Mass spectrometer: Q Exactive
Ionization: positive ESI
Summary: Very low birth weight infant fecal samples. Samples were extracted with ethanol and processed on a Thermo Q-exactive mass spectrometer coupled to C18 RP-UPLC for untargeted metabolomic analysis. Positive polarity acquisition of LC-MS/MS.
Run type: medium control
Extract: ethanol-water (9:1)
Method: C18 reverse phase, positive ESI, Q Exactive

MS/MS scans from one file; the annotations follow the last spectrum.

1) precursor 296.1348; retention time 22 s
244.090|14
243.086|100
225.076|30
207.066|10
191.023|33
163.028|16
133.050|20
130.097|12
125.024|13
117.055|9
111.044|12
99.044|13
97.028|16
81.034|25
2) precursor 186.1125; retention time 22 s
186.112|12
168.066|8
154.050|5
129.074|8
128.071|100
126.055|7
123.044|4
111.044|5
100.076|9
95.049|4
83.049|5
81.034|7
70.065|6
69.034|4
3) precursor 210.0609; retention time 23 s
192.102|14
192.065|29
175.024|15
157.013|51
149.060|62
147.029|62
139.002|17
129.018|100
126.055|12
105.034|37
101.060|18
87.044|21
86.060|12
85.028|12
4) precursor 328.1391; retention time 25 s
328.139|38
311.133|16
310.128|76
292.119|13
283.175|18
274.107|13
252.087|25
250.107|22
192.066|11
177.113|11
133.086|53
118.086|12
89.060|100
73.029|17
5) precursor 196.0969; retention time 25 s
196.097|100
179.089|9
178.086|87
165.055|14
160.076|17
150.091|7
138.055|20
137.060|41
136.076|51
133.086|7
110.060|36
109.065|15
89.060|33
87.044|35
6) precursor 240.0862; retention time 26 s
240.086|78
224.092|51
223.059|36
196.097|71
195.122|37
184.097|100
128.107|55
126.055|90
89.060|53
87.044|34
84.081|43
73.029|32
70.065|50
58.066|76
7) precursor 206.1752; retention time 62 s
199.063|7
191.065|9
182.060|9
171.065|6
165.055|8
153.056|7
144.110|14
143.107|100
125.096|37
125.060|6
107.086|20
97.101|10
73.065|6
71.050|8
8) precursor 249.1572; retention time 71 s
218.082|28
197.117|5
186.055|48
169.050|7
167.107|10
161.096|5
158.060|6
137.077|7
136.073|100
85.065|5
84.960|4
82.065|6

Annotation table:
1 (296.1348): Likely formula C11H18O8 ([M+NH4]+, ion C11H22NO8+).
Assigned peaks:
81.034 C5H5O+
97.028 C5H5O2+
99.044 C5H7O2+
111.044 C6H7O2+
117.055 C5H9O3+
125.024 C6H5O3+
133.050 C5H9O4+
207.066 C11H11O4+ (loss of H11NO4)
225.076 C11H13O5+ (loss of H9NO3)
243.086 C11H15O6+ (loss of 2 H2O + NH3)
2 (186.1125): Likely formula C9H15NO3 ([M+H]+, ion C9H16NO3+).
Assigned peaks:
69.034 C4H5O+
70.065 C4H8N+
81.034 C5H5O+
83.049 C5H7O+
95.049 C6H7O+ (loss of C3H9NO2)
100.076 C5H10NO+ (loss of C4H6O2)
111.044 C6H7O2+ (loss of C3H9NO)
123.044 C7H7O2+ (loss of C2H9NO)
126.055 C6H8NO2+ (loss of C3H8O)
128.071 C6H10NO2+ (loss of C3H6O)
186.112 C9H16NO3+ (precursor)
Chance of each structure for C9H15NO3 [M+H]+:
CC(=O)CC(C)NC1CCOC1=O (in silico): 0.11
CC(=O)CCN1CCCC1C(=O)O (in silico): 0.09
something else: 0.80
3 (210.0609): The ion is C6H12NO7+.
Assigned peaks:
85.028 C4H5O2+
86.060 C4H8NO+
87.044 C4H7O2+
101.060 C5H9O2+
129.018 C5H5O4+ (loss of CH7NO3)
147.029 C5H7O5+ (loss of CH5NO2)
157.013 C6H5O5+ (loss of 2 H2O + NH3)
175.024 C6H7O6+ (loss of H2O + NH3)
Chance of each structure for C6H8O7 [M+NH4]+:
Citric acid, O=C(O)CC(O)(CC(=O)O)C(=O)O: 0.25
something else: 0.75
4 (328.1391): The ion is C15H22NO7+.
Assigned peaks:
73.029 C3H5O2+
89.060 C4H9O2+
118.086 C5H12NO2+
133.086 C6H13O3+
177.113 C8H17O4+
192.066 C10H10NO3+
250.107 C13H16NO4+ (loss of C2H6O3)
252.087 C12H14NO5+ (loss of C3H8O2)
274.107 C15H16NO4+ (loss of 3 H2O)
292.119 C15H18NO5+ (loss of 2 H2O)
310.128 C15H20NO6+ (loss of H2O)
328.139 C15H22NO7+ (precursor)
5 (196.0969): The ion is C10H14NO3+.
Assigned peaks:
87.044 C4H7O2+
89.060 C4H9O2+
109.065 C7H9O+ (loss of C3H5NO2)
110.060 C6H8NO+ (loss of C4H6O2)
136.076 C8H10NO+ (loss of C2H4O2)
137.060 C8H9O2+ (loss of C2H5NO)
138.055 C7H8NO2+ (loss of C3H6O)
150.091 C9H12NO+ (loss of CH2O2)
160.076 C10H10NO+ (loss of 2 H2O)
165.055 C9H9O3+ (loss of CH5N)
178.086 C10H12NO2+ (loss of H2O)
196.097 C10H14NO3+ (precursor)
6 (240.0862): Likely formula C11H13NO5 ([M+H]+, ion C11H14NO5+).
Assigned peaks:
58.066 C3H8N+
70.065 C4H8N+
73.029 C3H5O2+
84.081 C5H10N+
87.044 C4H7O2+
89.060 C4H9O2+
126.055 C6H8NO2+
184.097 C9H14NO3+ (loss of C2O2)
196.097 C10H14NO3+ (loss of CO2)
223.059 C11H11O5+ (loss of NH3)
240.086 C11H14NO5+ (precursor)
7 (206.1752): Likely formula C10H20O3 ([M+NH4]+, ion C10H24NO3+).
Assigned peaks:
71.050 C4H7O+
73.065 C4H9O+
97.101 C7H13+
107.086 C8H11+ (loss of C2H13NO3)
125.096 C8H13O+ (loss of C2H11NO2)
143.107 C8H15O2+ (loss of C2H9NO)
8 (249.1572): The ion is C12H22N2NaO2+. This ion alone may not settle the call.
Assigned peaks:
82.065 C5H8N+
85.065 C5H9O+
136.073 C6H11NNaO+
161.096 C11H13O+ (loss of CH9N2NaO)
167.107 C10H15O2+ (loss of C2H7N2Na)
